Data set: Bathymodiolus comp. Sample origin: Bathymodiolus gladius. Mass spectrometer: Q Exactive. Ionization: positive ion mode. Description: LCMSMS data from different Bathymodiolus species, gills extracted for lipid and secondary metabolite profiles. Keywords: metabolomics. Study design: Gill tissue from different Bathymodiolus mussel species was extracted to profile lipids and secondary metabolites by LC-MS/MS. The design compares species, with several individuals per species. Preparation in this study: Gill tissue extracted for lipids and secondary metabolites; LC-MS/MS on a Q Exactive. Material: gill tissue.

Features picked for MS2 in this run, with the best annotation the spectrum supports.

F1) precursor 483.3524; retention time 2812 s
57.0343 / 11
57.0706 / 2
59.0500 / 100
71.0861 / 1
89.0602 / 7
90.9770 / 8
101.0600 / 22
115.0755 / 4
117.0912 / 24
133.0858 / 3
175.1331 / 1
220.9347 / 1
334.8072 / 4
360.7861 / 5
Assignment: PPG (8), CC(O)COC(C)COC(C)COC(C)COC(C)COC(C)COC(C)COC(C)CO or a close isomer (C24H50O9, [M+H]+). Estimated probability 0.95.
Candidates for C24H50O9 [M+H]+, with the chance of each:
0.44 PPG (8), CC(O)COC(C)COC(C)COC(C)COC(C)COC(C)COC(C)COC(C)CO
0.56 not listed
Peak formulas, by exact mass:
57.0343 C3H5O+
59.0500 C3H7O+
89.0602 C4H9O2+
101.0600 C5H9O2+
115.0755 C6H11O2+
117.0912 C6H13O2+

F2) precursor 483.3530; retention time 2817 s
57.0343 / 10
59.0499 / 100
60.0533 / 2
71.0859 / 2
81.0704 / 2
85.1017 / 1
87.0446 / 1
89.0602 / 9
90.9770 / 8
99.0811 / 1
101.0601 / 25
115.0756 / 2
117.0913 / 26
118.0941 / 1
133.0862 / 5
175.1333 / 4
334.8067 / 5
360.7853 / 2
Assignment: PPG (8), CC(O)COC(C)COC(C)COC(C)COC(C)COC(C)COC(C)COC(C)CO or a close isomer (C24H50O9, [M+H]+). Estimated probability 0.94.
Candidates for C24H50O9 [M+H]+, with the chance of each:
0.43 PPG (8), CC(O)COC(C)COC(C)COC(C)COC(C)COC(C)COC(C)COC(C)CO
0.57 not listed
Peak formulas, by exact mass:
57.0343 C3H5O+
59.0499 C3H7O+
89.0602 C4H9O2+
101.0601 C5H9O2+
117.0913 C6H13O2+
133.0862 C6H13O3+

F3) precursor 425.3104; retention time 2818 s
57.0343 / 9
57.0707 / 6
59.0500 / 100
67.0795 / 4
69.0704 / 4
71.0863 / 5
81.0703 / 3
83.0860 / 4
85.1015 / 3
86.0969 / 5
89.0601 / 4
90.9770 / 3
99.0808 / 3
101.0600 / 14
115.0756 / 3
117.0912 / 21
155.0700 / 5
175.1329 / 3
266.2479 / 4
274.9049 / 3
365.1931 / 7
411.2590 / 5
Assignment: PPG (7), CC(O)COC(C)COC(C)COC(C)COC(C)COC(C)COC(C)CO or a close isomer (C21H44O8, [M+H]+). Estimated probability 0.91.
Candidates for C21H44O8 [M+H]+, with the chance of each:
0.47 PPG (7), CC(O)COC(C)COC(C)COC(C)COC(C)COC(C)COC(C)CO
0.53 not listed
Peak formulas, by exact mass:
57.0343 C3H5O+
57.0707 C4H9+
59.0500 C3H7O+
69.0704 C5H9+
71.0863 C5H11+
89.0601 C4H9O2+
101.0600 C5H9O2+
117.0912 C6H13O2+
155.0700 C8H11O3+

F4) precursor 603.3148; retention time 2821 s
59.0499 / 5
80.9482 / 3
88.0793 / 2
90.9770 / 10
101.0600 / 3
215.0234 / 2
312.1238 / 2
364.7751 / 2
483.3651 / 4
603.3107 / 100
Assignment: No confident match or formula.

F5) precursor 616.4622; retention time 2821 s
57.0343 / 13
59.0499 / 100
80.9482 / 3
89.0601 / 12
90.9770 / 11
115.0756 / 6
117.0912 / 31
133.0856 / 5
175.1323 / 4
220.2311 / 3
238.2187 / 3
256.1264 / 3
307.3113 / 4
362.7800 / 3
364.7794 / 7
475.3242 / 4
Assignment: PPG (10), CC(O)COC(C)COC(C)COC(C)COC(C)COC(C)COC(C)COC(C)COC(C)COC(C)CO or a close isomer (C30H62O11, [M+NH4]+). Estimated probability 0.95.
Candidates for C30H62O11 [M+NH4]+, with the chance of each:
0.39 PPG (10), CC(O)COC(C)COC(C)COC(C)COC(C)COC(C)COC(C)COC(C)COC(C)COC(C)CO
0.06 CC(O)COC(C)COC(C)COC(C)COC(C)COCC(C)OCC(C)OCC(C)OCC(C)OCC(C)O
0.55 not listed
Peak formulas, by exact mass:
57.0343 C3H5O+
59.0499 C3H7O+
89.0601 C4H9O2+
115.0756 C6H11O2+
117.0912 C6H13O2+
133.0856 C6H13O3+

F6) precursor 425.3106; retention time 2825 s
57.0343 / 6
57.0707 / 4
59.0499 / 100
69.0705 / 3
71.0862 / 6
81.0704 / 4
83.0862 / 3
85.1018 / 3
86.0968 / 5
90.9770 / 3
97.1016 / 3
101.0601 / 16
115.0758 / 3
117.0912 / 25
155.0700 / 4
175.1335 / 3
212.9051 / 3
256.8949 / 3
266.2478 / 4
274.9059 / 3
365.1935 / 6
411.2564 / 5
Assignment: PPG (7), CC(O)COC(C)COC(C)COC(C)COC(C)COC(C)COC(C)CO or a close isomer (C21H44O8, [M+H]+). Class: Organooxygen compounds. Estimated probability 0.92.
Candidates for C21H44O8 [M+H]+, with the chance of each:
0.47 PPG (7), CC(O)COC(C)COC(C)COC(C)COC(C)COC(C)COC(C)CO
0.53 not listed
Peak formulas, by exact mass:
57.0343 C3H5O+
59.0499 C3H7O+
71.0862 C5H11+
101.0601 C5H9O2+
117.0912 C6H13O2+
155.0700 C8H11O3+

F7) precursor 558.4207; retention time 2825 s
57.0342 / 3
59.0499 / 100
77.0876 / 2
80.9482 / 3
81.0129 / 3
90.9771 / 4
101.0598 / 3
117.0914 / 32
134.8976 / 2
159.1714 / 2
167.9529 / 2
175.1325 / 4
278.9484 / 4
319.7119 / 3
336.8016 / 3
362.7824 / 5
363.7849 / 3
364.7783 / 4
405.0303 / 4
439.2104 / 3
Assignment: Composition C27H60NO10+; not identified further. This ion alone may not settle the call. Estimated probability 0.97.
Peak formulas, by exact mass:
59.0499 C3H7O+
117.0914 C6H13O2+

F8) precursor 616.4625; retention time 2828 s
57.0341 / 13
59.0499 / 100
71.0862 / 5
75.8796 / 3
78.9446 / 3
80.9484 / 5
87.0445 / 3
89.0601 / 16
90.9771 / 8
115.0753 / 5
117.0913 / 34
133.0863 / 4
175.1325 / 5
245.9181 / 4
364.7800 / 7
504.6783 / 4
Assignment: PPG (10), CC(O)COC(C)COC(C)COC(C)COC(C)COC(C)COC(C)COC(C)COC(C)COC(C)CO or a close isomer (C30H62O11, [M+NH4]+). Class: Organooxygen compounds. Estimated probability 0.95.
Candidates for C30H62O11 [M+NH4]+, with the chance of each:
0.39 PPG (10), CC(O)COC(C)COC(C)COC(C)COC(C)COC(C)COC(C)COC(C)COC(C)COC(C)CO
0.06 CC(O)COC(C)COC(C)COC(C)COC(C)COCC(C)OCC(C)OCC(C)OCC(C)OCC(C)O
0.55 not listed
Peak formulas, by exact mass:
57.0341 C3H5O+
59.0499 C3H7O+
71.0862 C5H11+
89.0601 C4H9O2+
115.0753 C6H11O2+
117.0913 C6H13O2+
133.0863 C6H13O3+
175.1325 C9H19O3+

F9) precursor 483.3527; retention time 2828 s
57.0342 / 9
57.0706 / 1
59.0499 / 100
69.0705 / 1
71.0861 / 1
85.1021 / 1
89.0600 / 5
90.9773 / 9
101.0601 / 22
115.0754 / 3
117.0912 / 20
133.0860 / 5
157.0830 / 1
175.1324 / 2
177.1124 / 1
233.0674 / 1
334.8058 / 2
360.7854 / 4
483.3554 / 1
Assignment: PPG (8), CC(O)COC(C)COC(C)COC(C)COC(C)COC(C)COC(C)COC(C)CO or a close isomer (C24H50O9, [M+H]+). Estimated probability 0.95.
Candidates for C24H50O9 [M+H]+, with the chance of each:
0.44 PPG (8), CC(O)COC(C)COC(C)COC(C)COC(C)COC(C)COC(C)COC(C)CO
0.56 not listed
Peak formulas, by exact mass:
57.0342 C3H5O+
59.0499 C3H7O+
89.0600 C4H9O2+
101.0601 C5H9O2+
117.0912 C6H13O2+
133.0860 C6H13O3+
483.3554 C24H51O9+ precursor

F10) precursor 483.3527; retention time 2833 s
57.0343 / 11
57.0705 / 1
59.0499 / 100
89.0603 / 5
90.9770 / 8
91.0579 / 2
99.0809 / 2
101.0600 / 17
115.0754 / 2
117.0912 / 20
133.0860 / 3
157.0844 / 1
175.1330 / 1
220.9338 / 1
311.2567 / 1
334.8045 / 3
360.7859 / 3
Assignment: PPG (8), CC(O)COC(C)COC(C)COC(C)COC(C)COC(C)COC(C)COC(C)CO or a close isomer (C24H50O9, [M+H]+). Class: Organooxygen compounds. Estimated probability 0.95.
Candidates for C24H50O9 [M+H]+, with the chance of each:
0.44 PPG (8), CC(O)COC(C)COC(C)COC(C)COC(C)COC(C)COC(C)COC(C)CO
0.56 not listed
Peak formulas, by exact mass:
57.0343 C3H5O+
59.0499 C3H7O+
89.0603 C4H9O2+
101.0600 C5H9O2+
117.0912 C6H13O2+

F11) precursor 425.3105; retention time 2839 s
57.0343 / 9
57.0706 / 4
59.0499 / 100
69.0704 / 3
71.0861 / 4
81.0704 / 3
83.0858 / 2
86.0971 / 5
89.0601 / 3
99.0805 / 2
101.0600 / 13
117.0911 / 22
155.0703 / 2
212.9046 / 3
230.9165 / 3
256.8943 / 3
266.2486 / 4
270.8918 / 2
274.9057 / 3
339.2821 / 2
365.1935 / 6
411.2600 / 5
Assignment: PPG (7), CC(O)COC(C)COC(C)COC(C)COC(C)COC(C)COC(C)CO or a close isomer (C21H44O8, [M+H]+). Estimated probability 0.91.
Candidates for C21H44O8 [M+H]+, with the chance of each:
0.47 PPG (7), CC(O)COC(C)COC(C)COC(C)COC(C)COC(C)COC(C)CO
0.53 not listed
Peak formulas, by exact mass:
57.0343 C3H5O+
59.0499 C3H7O+
71.0861 C5H11+
101.0600 C5H9O2+
117.0911 C6H13O2+

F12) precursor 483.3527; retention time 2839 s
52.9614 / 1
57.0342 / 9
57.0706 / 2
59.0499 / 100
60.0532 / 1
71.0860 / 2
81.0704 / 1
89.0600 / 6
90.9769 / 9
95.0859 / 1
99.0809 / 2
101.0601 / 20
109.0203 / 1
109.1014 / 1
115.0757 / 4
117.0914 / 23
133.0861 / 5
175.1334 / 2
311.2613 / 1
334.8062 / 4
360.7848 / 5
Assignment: PPG (8), CC(O)COC(C)COC(C)COC(C)COC(C)COC(C)COC(C)COC(C)CO or a close isomer (C24H50O9, [M+H]+). Estimated probability 0.94.
Candidates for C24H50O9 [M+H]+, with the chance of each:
0.43 PPG (8), CC(O)COC(C)COC(C)COC(C)COC(C)COC(C)COC(C)COC(C)CO
0.57 not listed
Peak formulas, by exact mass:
57.0342 C3H5O+
59.0499 C3H7O+
89.0600 C4H9O2+
101.0601 C5H9O2+
117.0914 C6H13O2+
133.0861 C6H13O3+

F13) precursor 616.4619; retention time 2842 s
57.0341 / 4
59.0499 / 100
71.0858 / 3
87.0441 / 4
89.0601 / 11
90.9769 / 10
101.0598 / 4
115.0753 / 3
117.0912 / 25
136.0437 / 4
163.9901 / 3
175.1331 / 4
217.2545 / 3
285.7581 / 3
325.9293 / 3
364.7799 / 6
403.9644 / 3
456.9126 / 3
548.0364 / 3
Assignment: PPG (10), CC(O)COC(C)COC(C)COC(C)COC(C)COC(C)COC(C)COC(C)COC(C)COC(C)CO or a close isomer (C30H62O11, [M+NH4]+). Estimated probability 0.94.
Candidates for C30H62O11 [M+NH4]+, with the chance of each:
0.39 PPG (10), CC(O)COC(C)COC(C)COC(C)COC(C)COC(C)COC(C)COC(C)COC(C)COC(C)CO
0.06 CC(O)COC(C)COC(C)COC(C)COC(C)COCC(C)OCC(C)OCC(C)OCC(C)OCC(C)O
0.55 not listed
Peak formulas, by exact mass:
59.0499 C3H7O+
89.0601 C4H9O2+
101.0598 C5H9O2+
117.0912 C6H13O2+

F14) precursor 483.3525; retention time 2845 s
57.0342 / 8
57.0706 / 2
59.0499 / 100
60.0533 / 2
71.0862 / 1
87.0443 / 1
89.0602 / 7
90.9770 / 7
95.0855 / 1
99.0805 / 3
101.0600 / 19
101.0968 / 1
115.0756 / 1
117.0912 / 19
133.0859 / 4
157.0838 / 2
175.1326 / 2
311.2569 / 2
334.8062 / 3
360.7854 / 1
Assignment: PPG (8), CC(O)COC(C)COC(C)COC(C)COC(C)COC(C)COC(C)COC(C)CO or a close isomer (C24H50O9, [M+H]+). Class: Organooxygen compounds. Estimated probability 0.94.
Candidates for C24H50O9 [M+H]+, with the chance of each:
0.43 PPG (8), CC(O)COC(C)COC(C)COC(C)COC(C)COC(C)COC(C)COC(C)CO
0.57 not listed
Peak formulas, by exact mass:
57.0342 C3H5O+
59.0499 C3H7O+
89.0602 C4H9O2+
101.0600 C5H9O2+
117.0912 C6H13O2+
133.0859 C6H13O3+

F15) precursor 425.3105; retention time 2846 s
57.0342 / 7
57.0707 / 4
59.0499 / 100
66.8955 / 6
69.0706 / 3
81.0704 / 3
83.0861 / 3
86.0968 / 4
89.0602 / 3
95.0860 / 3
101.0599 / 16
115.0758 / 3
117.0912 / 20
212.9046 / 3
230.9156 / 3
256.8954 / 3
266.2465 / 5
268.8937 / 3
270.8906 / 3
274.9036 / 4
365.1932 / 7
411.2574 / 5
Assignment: PPG (7), CC(O)COC(C)COC(C)COC(C)COC(C)COC(C)COC(C)CO or a close isomer (C21H44O8, [M+H]+). Estimated probability 0.92.
Candidates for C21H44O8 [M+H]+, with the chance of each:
0.47 PPG (7), CC(O)COC(C)COC(C)COC(C)COC(C)COC(C)COC(C)CO
0.53 not listed
Peak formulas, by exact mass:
57.0342 C3H5O+
57.0707 C4H9+
59.0499 C3H7O+
101.0599 C5H9O2+
117.0912 C6H13O2+

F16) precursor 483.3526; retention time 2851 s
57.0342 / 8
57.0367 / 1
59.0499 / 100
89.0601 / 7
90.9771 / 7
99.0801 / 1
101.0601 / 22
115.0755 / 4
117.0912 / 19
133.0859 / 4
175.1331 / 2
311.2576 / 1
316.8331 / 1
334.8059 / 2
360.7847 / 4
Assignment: PPG (8), CC(O)COC(C)COC(C)COC(C)COC(C)COC(C)COC(C)COC(C)CO or a close isomer (C24H50O9, [M+H]+). Class: Organooxygen compounds. Estimated probability 0.95.
Candidates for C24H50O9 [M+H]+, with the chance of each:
0.44 PPG (8), CC(O)COC(C)COC(C)COC(C)COC(C)COC(C)COC(C)COC(C)CO
0.56 not listed
Peak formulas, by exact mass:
57.0342 C3H5O+
59.0499 C3H7O+
89.0601 C4H9O2+
101.0601 C5H9O2+
117.0912 C6H13O2+
133.0859 C6H13O3+

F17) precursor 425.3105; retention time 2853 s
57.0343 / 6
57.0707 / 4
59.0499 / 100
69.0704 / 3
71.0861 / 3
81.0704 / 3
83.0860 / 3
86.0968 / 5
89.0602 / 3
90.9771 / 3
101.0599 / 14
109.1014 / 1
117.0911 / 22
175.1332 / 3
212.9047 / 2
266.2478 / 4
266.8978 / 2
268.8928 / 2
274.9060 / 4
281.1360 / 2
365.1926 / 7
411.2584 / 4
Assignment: PPG (7), CC(O)COC(C)COC(C)COC(C)COC(C)COC(C)COC(C)CO or a close isomer (C21H44O8, [M+H]+). Estimated probability 0.92.
Candidates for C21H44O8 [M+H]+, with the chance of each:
0.48 PPG (7), CC(O)COC(C)COC(C)COC(C)COC(C)COC(C)COC(C)CO
0.52 not listed
Peak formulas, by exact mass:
57.0343 C3H5O+
57.0707 C4H9+
59.0499 C3H7O+
101.0599 C5H9O2+
117.0911 C6H13O2+

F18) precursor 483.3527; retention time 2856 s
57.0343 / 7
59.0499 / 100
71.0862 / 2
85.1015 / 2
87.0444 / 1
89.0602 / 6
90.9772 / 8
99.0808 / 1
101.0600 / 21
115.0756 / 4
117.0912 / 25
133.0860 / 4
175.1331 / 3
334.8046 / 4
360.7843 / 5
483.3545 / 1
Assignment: PPG (8), CC(O)COC(C)COC(C)COC(C)COC(C)COC(C)COC(C)COC(C)CO or a close isomer (C24H50O9, [M+H]+). Estimated probability 0.95.
Candidates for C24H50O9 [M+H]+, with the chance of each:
0.44 PPG (8), CC(O)COC(C)COC(C)COC(C)COC(C)COC(C)COC(C)COC(C)CO
0.56 not listed
Peak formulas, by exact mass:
57.0343 C3H5O+
59.0499 C3H7O+
89.0602 C4H9O2+
101.0600 C5H9O2+
117.0912 C6H13O2+
483.3545 C24H51O9+ precursor

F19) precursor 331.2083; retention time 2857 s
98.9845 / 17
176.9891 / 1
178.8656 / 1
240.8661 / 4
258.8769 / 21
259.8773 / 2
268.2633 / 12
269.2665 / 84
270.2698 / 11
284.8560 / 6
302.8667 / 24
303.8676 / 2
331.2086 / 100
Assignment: No confident match or formula.

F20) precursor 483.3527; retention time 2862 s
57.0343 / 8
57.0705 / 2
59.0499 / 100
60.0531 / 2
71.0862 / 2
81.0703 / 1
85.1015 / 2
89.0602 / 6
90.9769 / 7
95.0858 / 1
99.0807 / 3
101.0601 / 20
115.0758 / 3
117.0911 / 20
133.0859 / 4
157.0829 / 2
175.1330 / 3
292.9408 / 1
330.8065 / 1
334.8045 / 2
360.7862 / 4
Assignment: PPG (8), CC(O)COC(C)COC(C)COC(C)COC(C)COC(C)COC(C)COC(C)CO or a close isomer (C24H50O9, [M+H]+). Class: Organooxygen compounds. Estimated probability 0.94.
Candidates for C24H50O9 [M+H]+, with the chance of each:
0.43 PPG (8), CC(O)COC(C)COC(C)COC(C)COC(C)COC(C)COC(C)COC(C)CO
0.57 not listed
Peak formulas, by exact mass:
57.0343 C3H5O+
59.0499 C3H7O+
89.0602 C4H9O2+
101.0601 C5H9O2+
117.0911 C6H13O2+
133.0859 C6H13O3+

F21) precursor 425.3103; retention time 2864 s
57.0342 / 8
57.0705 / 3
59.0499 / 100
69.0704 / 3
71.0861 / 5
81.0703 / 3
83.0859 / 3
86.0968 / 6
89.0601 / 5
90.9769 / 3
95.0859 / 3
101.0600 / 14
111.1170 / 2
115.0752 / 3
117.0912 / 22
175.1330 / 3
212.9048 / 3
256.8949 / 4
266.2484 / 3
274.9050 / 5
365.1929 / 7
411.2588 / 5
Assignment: PPG (7), CC(O)COC(C)COC(C)COC(C)COC(C)COC(C)COC(C)CO or a close isomer (C21H44O8, [M+H]+). Estimated probability 0.91.
Candidates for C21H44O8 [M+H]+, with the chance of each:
0.47 PPG (7), CC(O)COC(C)COC(C)COC(C)COC(C)COC(C)COC(C)CO
0.53 not listed
Peak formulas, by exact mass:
57.0342 C3H5O+
59.0499 C3H7O+
71.0861 C5H11+
89.0601 C4H9O2+
101.0600 C5H9O2+
117.0912 C6H13O2+

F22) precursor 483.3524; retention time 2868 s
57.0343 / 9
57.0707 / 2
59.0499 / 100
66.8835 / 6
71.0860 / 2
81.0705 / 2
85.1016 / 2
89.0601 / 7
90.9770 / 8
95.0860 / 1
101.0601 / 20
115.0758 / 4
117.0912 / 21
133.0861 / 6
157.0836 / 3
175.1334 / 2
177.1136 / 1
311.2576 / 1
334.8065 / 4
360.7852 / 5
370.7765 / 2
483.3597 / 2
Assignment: PPG (8), CC(O)COC(C)COC(C)COC(C)COC(C)COC(C)COC(C)COC(C)CO or a close isomer (C24H50O9, [M+H]+). Estimated probability 0.93.
Candidates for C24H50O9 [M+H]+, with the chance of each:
0.43 PPG (8), CC(O)COC(C)COC(C)COC(C)COC(C)COC(C)COC(C)COC(C)CO
0.57 not listed
Peak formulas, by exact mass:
57.0343 C3H5O+
59.0499 C3H7O+
89.0601 C4H9O2+
101.0601 C5H9O2+
117.0912 C6H13O2+
133.0861 C6H13O3+
483.3597 C24H51O9+ precursor

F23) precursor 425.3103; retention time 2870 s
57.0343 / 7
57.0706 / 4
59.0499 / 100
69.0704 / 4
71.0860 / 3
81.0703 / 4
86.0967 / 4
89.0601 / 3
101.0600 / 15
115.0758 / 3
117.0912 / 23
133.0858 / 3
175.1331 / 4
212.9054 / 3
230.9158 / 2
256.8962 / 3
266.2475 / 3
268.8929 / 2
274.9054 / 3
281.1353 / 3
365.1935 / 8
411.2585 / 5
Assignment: PPG (7), CC(O)COC(C)COC(C)COC(C)COC(C)COC(C)COC(C)CO or a close isomer (C21H44O8, [M+H]+). Estimated probability 0.92.
Candidates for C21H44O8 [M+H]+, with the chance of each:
0.47 PPG (7), CC(O)COC(C)COC(C)COC(C)COC(C)COC(C)COC(C)CO
0.53 not listed
Peak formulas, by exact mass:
57.0343 C3H5O+
59.0499 C3H7O+
81.0703 C6H9+
101.0600 C5H9O2+
117.0912 C6H13O2+

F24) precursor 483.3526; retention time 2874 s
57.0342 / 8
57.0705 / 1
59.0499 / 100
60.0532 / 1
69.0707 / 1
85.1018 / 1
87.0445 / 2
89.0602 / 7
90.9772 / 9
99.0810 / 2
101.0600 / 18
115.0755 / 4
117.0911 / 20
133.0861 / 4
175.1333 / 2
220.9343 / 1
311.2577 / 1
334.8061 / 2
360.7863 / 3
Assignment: PPG (8), CC(O)COC(C)COC(C)COC(C)COC(C)COC(C)COC(C)COC(C)CO or a close isomer (C24H50O9, [M+H]+). Class: Organooxygen compounds. Estimated probability 0.94.
Candidates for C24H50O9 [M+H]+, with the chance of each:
0.43 PPG (8), CC(O)COC(C)COC(C)COC(C)COC(C)COC(C)COC(C)COC(C)CO
0.57 not listed
Peak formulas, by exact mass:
57.0342 C3H5O+
59.0499 C3H7O+
89.0602 C4H9O2+
101.0600 C5H9O2+
117.0911 C6H13O2+
133.0861 C6H13O3+

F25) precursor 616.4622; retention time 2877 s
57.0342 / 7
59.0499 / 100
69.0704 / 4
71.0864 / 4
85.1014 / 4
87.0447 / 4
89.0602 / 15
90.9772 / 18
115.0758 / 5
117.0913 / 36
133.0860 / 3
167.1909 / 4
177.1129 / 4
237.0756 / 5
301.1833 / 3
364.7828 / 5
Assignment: PPG (10), CC(O)COC(C)COC(C)COC(C)COC(C)COC(C)COC(C)COC(C)COC(C)COC(C)CO or a close isomer (C30H62O11, [M+NH4]+). Estimated probability 0.93.
Candidates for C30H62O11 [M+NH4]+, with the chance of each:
0.29 PPG (10), CC(O)COC(C)COC(C)COC(C)COC(C)COC(C)COC(C)COC(C)COC(C)COC(C)CO
0.71 not listed
Peak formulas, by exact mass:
57.0342 C3H5O+
59.0499 C3H7O+
85.1014 C6H13+
89.0602 C4H9O2+
115.0758 C6H11O2+
117.0913 C6H13O2+
177.1129 C8H17O4+
237.0756 C12H13O5+
